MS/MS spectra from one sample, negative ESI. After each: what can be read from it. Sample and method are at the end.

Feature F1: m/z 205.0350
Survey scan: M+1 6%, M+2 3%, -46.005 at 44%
	71.049/0.16 C4H7O-
	87.008/0.38 C3H3O3-
	92.996/0.06
	99.044/0.12 C5H7O2-
	101.023/0.23 C4H5O3-
	111.009/0.06 C5H3O3- (C2H6O4 lost)
	117.002/0.12
	120.991/0.10
	125.023/1.00 C6H5O3- (CH4O4 lost)
	140.997/0.05
	158.951/0.06
	161.005/0.06
	187.026/0.09
	205.038/0.33
Call: Ion formula C7H9O7-; adduct and structure open. Likely class: Carboxylic acids and derivatives. Eluted at 208 s. Collision energy 40.

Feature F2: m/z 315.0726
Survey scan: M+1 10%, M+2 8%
	104.008/0.08
	108.021/0.77 C6H4O2-•
	109.029/0.16 C6H5O2-
	151.041/0.08
	152.011/0.72 C7H4O4-•
	153.020/0.28
	215.775/0.07
	215.790/0.08
	300.988/0.09
	308.903/0.08
	315.073/1.00 precursor
Call: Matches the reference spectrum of gentisic acid 5-O-beta-glucoside. Formula C13H16O9, ion [M-H]-, structure O=C(O)c1cc(OC2OC(CO)C(O)C(O)C2O)ccc1O. Isomers are not excluded. Belongs to Organic oxygen compounds / Organooxygen compounds. Eluted at 230 s. Collision energy 40.

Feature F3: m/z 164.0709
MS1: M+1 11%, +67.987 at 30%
	72.008/0.26 C2H2NO2- (C7H8 lost)
	93.033/0.03
	103.054/0.04 C8H7- (CH3NO2 lost)
	147.044/1.00 C9H7O2- (NH3 lost)
	149.023/0.05
	164.071/0.86 precursor
Call: Phenylalanine, NC(Cc1ccccc1)C(=O)O; C9H11NO2, [M-H]-. No standard was run. Likely class: Carboxylic acids and derivatives. Eluted at 304 s. Collision energy 40.
Candidates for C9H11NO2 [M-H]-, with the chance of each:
- Phenylalanine, NC(Cc1ccccc1)C(=O)O 96%
- none of these 4%

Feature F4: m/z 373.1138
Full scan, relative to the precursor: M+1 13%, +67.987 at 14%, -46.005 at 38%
	59.013/0.41 C2H3O2-
	122.025/0.21
	123.029/0.17 C3H7O5-
	134.036/0.61 C8H6O2-•
	136.016/0.44 C7H4O3-•
	149.060/1.00 C9H9O2-
	151.039/0.79 C8H7O3-
	211.061/0.31 C10H11O5-
	214.897/0.36
	214.932/0.24
	249.066/0.20
	250.066/0.40
	327.117/0.20
	373.111/0.69 precursor
Call: Ion formula C16H21O10-; adduct and structure open. Eluted at 287 s. Collision energy 40.

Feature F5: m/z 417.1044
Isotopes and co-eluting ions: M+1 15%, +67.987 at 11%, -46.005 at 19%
	59.013/0.27 C2H3O2-
	71.013/0.15 C3H3O2-
	75.008/0.13 C2H3O3-
	85.029/0.20 C4H5O2-
	89.024/0.19 C3H5O3-
	101.025/0.11 C4H5O3-
	113.024/0.25 C5H5O3-
	123.045/0.27 C7H7O2-
	167.034/0.56 C8H7O4-
	197.047/0.13
	267.077/0.26
	300.976/0.35
	301.017/0.19 C11H9O10-
	417.101/1.00 precursor
Call: Ion formula C17H21O12-; adduct and structure open. Eluted at 298 s. Collision energy 40.

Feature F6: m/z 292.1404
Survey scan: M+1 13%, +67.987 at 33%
	94.908/0.21
	130.086/1.00 C6H12NO2-
	132.927/0.18
	134.961/0.24
	221.782/0.22
Call: Ion formula C12H22NO7-; adduct and structure open. Eluted at 267 s. Collision energy 40.
Candidates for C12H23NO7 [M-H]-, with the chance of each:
- CC(C)CC(N)C(=O)OC1C(O)C(O)OC(CO)C1O 9%
- CC(C)CC(N)C(=O)OCC1OC(O)C(O)C(O)C1O 4%
- CCC(C)C(N)C(=O)OC1C(O)C(O)OC(CO)C1O 3%
- none of these 84%

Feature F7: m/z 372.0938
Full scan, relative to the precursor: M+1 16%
	59.013/0.15 C2H3O2-
	71.013/0.12 C3H3O2-
	75.008/0.10 C2H3O3-
	85.029/0.13 C4H5O2-
	87.045/0.08 C4H7O2-
	89.023/0.08 C3H5O3-
	113.024/0.19 C5H5O3-
	122.024/0.79 C6H4NO2-
	131.034/0.23 C5H7O4-
	214.134/0.18
	214.159/0.60
	249.062/1.00 C12H11NO5-•
	301.000/0.19
	372.092/0.79 precursor
Call: Ion formula C15H18NO10-; adduct and structure open. Likely class: Organooxygen compounds. Eluted at 301 s. Collision energy 40.

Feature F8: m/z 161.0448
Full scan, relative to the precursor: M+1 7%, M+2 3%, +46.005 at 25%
	57.033/0.30 C3H5O-
	59.013/0.28 C2H3O2-
	71.013/0.11 C3H3O2- (C3H6O3 lost)
	71.049/0.11 C4H7O- (C2H2O4 lost)
	73.028/0.22 C3H5O2- (C3H4O3 lost)
	85.028/0.18 C4H5O2- (C2H4O3 lost)
	99.044/0.56 C5H7O2- (CH2O3 lost)
	101.023/0.28 C4H5O3- (C2H4O2 lost)
	115.039/0.10 C5H7O3- (CH2O2 lost)
	117.054/0.16 C5H9O3- (CO2 lost)
	131.034/0.14 C5H7O4- (CH2O lost)
	132.982/0.16
	143.034/0.35 C6H7O4- (H2O lost)
	161.045/1.00 precursor
Call: Ion formula C6H9O5-; adduct and structure open. Likely class: Fatty Acyls. Eluted at 193 s. Collision energy 40.

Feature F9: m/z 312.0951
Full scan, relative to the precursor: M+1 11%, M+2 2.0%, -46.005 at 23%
	134.046/1.00 C5H4N5-
	266.090/0.07
Call: Ion formula C11H14N5O6-; adduct and structure open. Eluted at 192 s. Collision energy 40.

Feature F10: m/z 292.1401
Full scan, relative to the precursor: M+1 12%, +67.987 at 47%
	130.086/1.00 C6H12NO2-
	202.109/0.10
	220.882/0.27
	220.906/0.17
Call: Ion formula C12H22NO7-; adduct and structure open. Eluted at 257 s. Collision energy 40.

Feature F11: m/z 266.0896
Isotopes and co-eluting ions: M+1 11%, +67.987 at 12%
	59.013/0.04
	107.035/0.03 C4H3N4-
	108.020/0.08 C4H2N3O-
	126.031/0.06 C4H4N3O2-
	133.014/0.25
	150.041/1.00 C5H4N5O- (piece *n1cnc2c(O)nc(=N)[nH]c21)
	158.803/0.03
	176.058/0.08
	219.845/0.16
	266.090/0.95 precursor
Call: [M-H]-, C10H13N5O4, N=c1nc(O)c2ncn(C3CC(O)C(CO)O3)c2[nH]1, 2'-Deoxyguanosine [level 2]. Belongs to Nucleosides, nucleotides, and analogues > Purine nucleosides. Eluted at 255 s. Collision energy 40.

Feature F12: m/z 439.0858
	59.013/0.09 C2H3O2-
	71.013/0.15 C3H3O2-
	72.992/0.17 C2HO3-
	89.024/0.06 C3H5O3-
	113.024/0.11 C5H5O3-
	133.014/0.08 C4H5O5-
	154.995/0.27 C4H4NaO5-
	167.036/0.08
	195.067/0.07
	239.140/0.25
	249.061/0.20
	289.054/0.17 C11H13O9-
	301.006/0.13
	439.085/1.00 precursor
Call: Ion formula C17H20NaO12-; adduct and structure open. This ion alone may not settle the call. Eluted at 308 s. Collision energy 40.

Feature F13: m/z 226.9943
	82.029/0.12
	82.065/0.13
	92.995/0.40 C3F3-
	112.077/0.06
	114.055/0.53
	127.086/0.10
	142.992/1.00 C4F5- (CH2F2O2 lost)
	162.998/0.76 C4HF6- (CHFO2 lost)
	178.996/0.06
	181.073/0.06
	183.113/0.50
	206.990/0.08
	208.976/0.10
	226.996/0.36 precursor
Call: Ion formula C5H2F7O2-; adduct and structure open. Eluted at 313 s. Collision energy 40.

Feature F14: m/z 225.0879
	59.013/0.30 C2H3O2-
	71.013/0.33 C3H3O2-
	89.023/1.00 C3H5O3-
	92.995/0.27
	101.024/0.17 C4H5O3-
	111.006/0.24
	157.012/0.25
	179.057/0.31 C9H9NO3-•
	225.090/0.27
Call: Likely formula C10H14N2O4 ([M-H]-, ion C10H13N2O4-). Eluted at 267 s. Collision energy 40.
Candidates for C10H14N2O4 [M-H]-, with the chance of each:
- Porphobilinogen, NCc1[nH]cc(CCC(=O)O)c1CC(=O)O 10%
- none of these 90%

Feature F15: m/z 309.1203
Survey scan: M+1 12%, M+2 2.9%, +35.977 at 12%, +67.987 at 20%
	59.013/0.20 C2H3O2-
	71.013/0.12 C3H3O2-
	71.050/0.03 C4H7O-
	85.029/0.03 C4H5O2-
	89.023/0.13 C3H5O3-
	101.023/0.09 C4H5O3-
	113.023/0.06 C5H5O3-
	119.034/0.06 C4H7O4-
	129.055/0.05 C6H9O3-
	146.081/0.27 C6H12NO3-
	147.065/0.07 C6H11O4-
	217.119/0.06
	300.996/0.02
	309.117/1.00 precursor
Call: Level 4: C13H17N4O5-. Eluted at 283 s. Collision energy 40.

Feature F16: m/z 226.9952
	59.013/0.09
	82.065/0.12
	92.995/0.35 C3F3-
	114.055/0.77
	130.982/0.15
	135.007/0.08
	142.992/0.72 C4F5- (CH2F2O2 lost)
	158.978/0.16
	162.998/1.00 C4HF6- (CHFO2 lost)
	181.073/0.10
	206.991/0.10
	208.976/0.13
	214.939/0.35
	226.996/0.47
Call: Ion formula C5H2F7O2-; adduct and structure open. Eluted at 308 s. Collision energy 40.

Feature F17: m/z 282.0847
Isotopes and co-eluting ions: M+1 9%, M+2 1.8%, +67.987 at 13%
	108.019/0.06 C4H2N3O-
	133.015/0.23
	150.041/1.00 C5H4N5O- (piece *n1cnc2c(O)nc(=N)[nH]c21)
	282.085/0.41 precursor
Call: [M-H]- of Guanosine (C10H13N5O5); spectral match. N=c1nc(O)c2ncn(C3OC(CO)C(O)C3O)c2[nH]1. Belongs to Purine nucleosides. Eluted at 234 s. Collision energy 40.

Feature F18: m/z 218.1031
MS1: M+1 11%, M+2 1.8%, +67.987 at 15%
	71.013/0.12 C3H3O2-
	71.049/0.13 C4H7O- (piece *C(C)(C)CO)
	88.039/1.00 C3H6NO2-
	99.045/0.05 C5H7O2-
	116.072/0.03
	146.081/0.64 C6H12NO3- (piece *NC(=O)C(O)C(C)(C)CO)
	218.103/0.63 precursor
Call: pantothenic acid, C9H17NO5, [M-H]-, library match (level 2). SMILES CC(C)(CO)C(O)C(=O)NCCC(=O)O. (Organic oxygen compounds / Organooxygen compounds). Eluted at 295 s. Collision energy 40.

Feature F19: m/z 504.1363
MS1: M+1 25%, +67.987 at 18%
	59.013/0.10 C2H3O2-
	71.013/0.08 C3H3O2-
	89.024/0.09 C3H5O3-
	108.044/0.19 C6H6NO-
	119.035/0.05 C4H7O4-
	124.040/0.13 C6H6NO2-
	134.024/1.00 C7H4NO2-
	152.036/0.04
	162.019/0.39
	179.057/0.08
	180.029/0.18 C8H6NO4-
	180.066/0.20 C9H10NO3-
	214.784/0.45
	300.973/0.06
Call: DIBOA + O-Hex-Hex, O=C1C(OC2OC(CO)C(OC3OC(CO)C(O)C(O)C3O)C(O)C2O)Oc2ccccc2N1O or a close isomer (C20H27NO14, [M-H]-). Likely class: Benzoxazines. Eluted at 299 s. Collision energy 40.
Candidates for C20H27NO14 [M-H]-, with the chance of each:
- DIBOA + O-Hex-Hex, O=C1C(OC2OC(CO)C(OC3OC(CO)C(O)C(O)C3O)C(O)C2O)Oc2ccccc2N1O 13%
- O=C1C(OC2OC(CO)C(O)C(OC3OC(CO)C(O)C(O)C3O)C2O)Oc2ccccc2N1O (in silico) 6%
- none of these 81%

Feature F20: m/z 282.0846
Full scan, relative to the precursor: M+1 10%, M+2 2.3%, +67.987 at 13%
	107.036/0.03 C4H3N4-
	108.020/0.06 C4H2N3O-
	133.015/0.24
	150.041/1.00 C5H4N5O- (piece *n1cnc2c(O)nc(=N)[nH]c21)
	282.085/0.44 precursor
Call: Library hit: Guanosine; C10H13N5O5; [M-H]-; N=c1nc(O)c2ncn(C3OC(CO)C(O)C3O)c2[nH]1. Class: Nucleosides, nucleotides, and analogues / Purine nucleosides. Eluted at 213 s. Collision energy 40.

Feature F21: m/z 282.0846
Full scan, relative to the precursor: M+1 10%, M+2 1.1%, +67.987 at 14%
	107.036/0.03 C4H3N4-
	108.019/0.06 C4H2N3O-
	133.014/0.22
	150.041/1.00 C5H4N5O- (piece *n1cnc2c(O)nc(=N)[nH]c21)
	282.084/0.39 precursor
Call: [M-H]-, C10H13N5O5, N=c1nc(O)c2ncn(C3OC(CO)C(O)C3O)c2[nH]1, Guanosine [level 2]. Belongs to Nucleosides, nucleotides, and analogues / Purine nucleosides. Eluted at 224 s. Collision energy 40.

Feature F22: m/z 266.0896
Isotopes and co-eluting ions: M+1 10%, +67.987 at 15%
	107.036/0.03 C4H3N4-
	108.020/0.08 C4H2N3O-
	126.031/0.03 C4H4N3O2-
	133.015/0.24
	150.041/1.00 C5H4N5O- (piece *n1cnc2c(O)nc(=N)[nH]c21)
	176.058/0.10
	214.974/0.08
	215.000/0.16
	219.845/0.12
	266.090/0.96 precursor
Call: Neutral formula C10H13N5O4 ([M-H]-); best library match 2'-Deoxyguanosine, SMILES N=c1nc(O)c2ncn(C3CC(O)C(CO)O3)c2[nH]1. Belongs to Purine nucleosides. Eluted at 265 s. Collision energy 40.

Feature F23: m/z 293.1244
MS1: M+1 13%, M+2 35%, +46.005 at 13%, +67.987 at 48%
	59.013/0.60 C2H3O2-
	71.013/0.27 C3H3O2-
	85.029/0.08 C4H5O2-
	89.023/0.36 C3H5O3-
	101.023/0.22 C4H5O3-
	113.025/0.17
	119.034/0.24 C4H7O4-
	119.051/0.05
	129.103/0.06
	130.066/0.06
	207.029/0.04
	225.041/0.05
	225.063/0.22
	293.123/1.00 precursor
Call: Ion formula C12H21O8-; adduct and structure open. Eluted at 309 s. Collision energy 40.

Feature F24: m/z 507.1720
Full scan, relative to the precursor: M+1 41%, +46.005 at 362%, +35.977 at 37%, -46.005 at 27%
	59.013/1.00 C2H3O2-
	71.013/0.63 C3H3O2-
	89.024/0.76 C3H5O3-
	101.024/0.43 C4H5O3-
	113.024/0.25 C5H5O3-
	119.035/0.41 C4H7O4-
	125.024/0.33 C6H5O3-
	148.861/0.21
	153.020/0.50
	179.057/0.32
	300.963/0.25
	300.999/0.66
	323.103/0.56
	439.091/0.36
Call: Ion formula C21H31O14-; adduct and structure open. Eluted at 302 s. Collision energy 40.

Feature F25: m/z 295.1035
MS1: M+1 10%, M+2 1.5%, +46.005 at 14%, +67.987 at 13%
	58.005/0.01
	59.013/0.41 C2H3O2-
	71.013/0.16 C3H3O2-
	85.028/0.04 C4H5O2-
	89.023/0.27 C3H5O3-
	95.014/0.01
	101.023/0.13 C4H5O3-
	113.023/0.09 C5H5O3-
	119.034/0.13 C4H7O4-
	179.057/0.02
	295.103/1.00 precursor
Call: Likely formula C11H20O9 ([M-H]-, ion C11H19O9-). Eluted at 292 s. Collision energy 40.

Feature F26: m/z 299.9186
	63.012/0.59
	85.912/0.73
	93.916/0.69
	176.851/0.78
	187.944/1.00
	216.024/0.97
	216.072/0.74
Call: Unknown. Eluted at 221 s. Collision energy 40.

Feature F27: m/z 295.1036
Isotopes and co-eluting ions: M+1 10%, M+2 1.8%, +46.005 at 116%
	58.005/0.02
	59.013/0.38 C2H3O2-
	71.013/0.17 C3H3O2-
	72.992/0.01
	85.029/0.04 C4H5O2-
	89.023/0.24 C3H5O3-
	101.023/0.15 C4H5O3-
	113.023/0.10 C5H5O3-
	119.034/0.13 C4H7O4-
	130.984/0.02
	158.980/0.03
	218.839/0.02
	218.864/0.06
	295.103/1.00 precursor
Call: Ion formula C11H19O9-; adduct and structure open. Eluted at 220 s. Collision energy 40.

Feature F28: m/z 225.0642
	111.005/0.04
	128.995/0.04
	129.057/0.05 C9H7N-•
	130.065/0.40 C9H8N- (C2H2NNaO2 lost)
	157.076/0.05 C10H9N2- (CHNaO2 lost)
	161.004/0.06
	161.047/0.05 C9H7NO2-•
	165.020/0.04
	166.026/0.06 C9H5NNaO- (C2H5NO lost)
	180.042/0.05 C10H7NNaO- (CH3NO lost)
	195.066/0.04
	204.994/0.04
	207.028/0.04
	225.064/1.00 precursor
Call: Ion formula C11H10N2NaO2-; adduct and structure open. Likely class: Indoles and derivatives. This ion alone may not settle the call. Eluted at 310 s. Collision energy 40.

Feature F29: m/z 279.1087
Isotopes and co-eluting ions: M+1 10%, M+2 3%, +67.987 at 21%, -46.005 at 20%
	59.013/0.68 C2H3O2-
	71.013/0.33 C3H3O2-
	85.028/0.07 C4H5O2-
	89.023/0.52 C3H5O3-
	99.044/0.10 C5H7O2-
	101.023/0.23 C4H5O3-
	113.023/0.22 C5H5O3-
	117.055/0.13 C5H9O3-
	119.034/0.29 C4H7O4-
	178.053/0.09
	179.056/0.07 C6H11O6-
	215.002/0.16
	263.103/0.08
	279.108/1.00 precursor
Call: Ion formula C11H19O8-; adduct and structure open. Eluted at 298 s. Collision energy 40.

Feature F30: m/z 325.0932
	59.013/1.00 C2H3O2-
	61.017/0.18
	71.013/0.39 C3H3O2-
	89.023/0.49 C3H5O3-
	91.028/0.17
	101.023/0.23 C4H5O3-
	119.034/0.19 C4H7O4-
	163.039/0.28 C9H7O3-
	190.027/0.45 C10H6O4-•
	205.050/0.42 C11H9O4-
	206.058/0.17
	221.082/0.21
	223.061/0.21
	265.072/0.52
Call: Ion formula C15H17O8-; adduct and structure open. This ion alone may not settle the call. Eluted at 315 s. Collision energy 40.

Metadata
Source: Triticum aestivum
Instrument: Thermo Q Exactive HF-X Orbitrap
Method: negative polarity, C18
Strain: Zhoumai 22
Extract: 80% methanol
Material: grain
Sample: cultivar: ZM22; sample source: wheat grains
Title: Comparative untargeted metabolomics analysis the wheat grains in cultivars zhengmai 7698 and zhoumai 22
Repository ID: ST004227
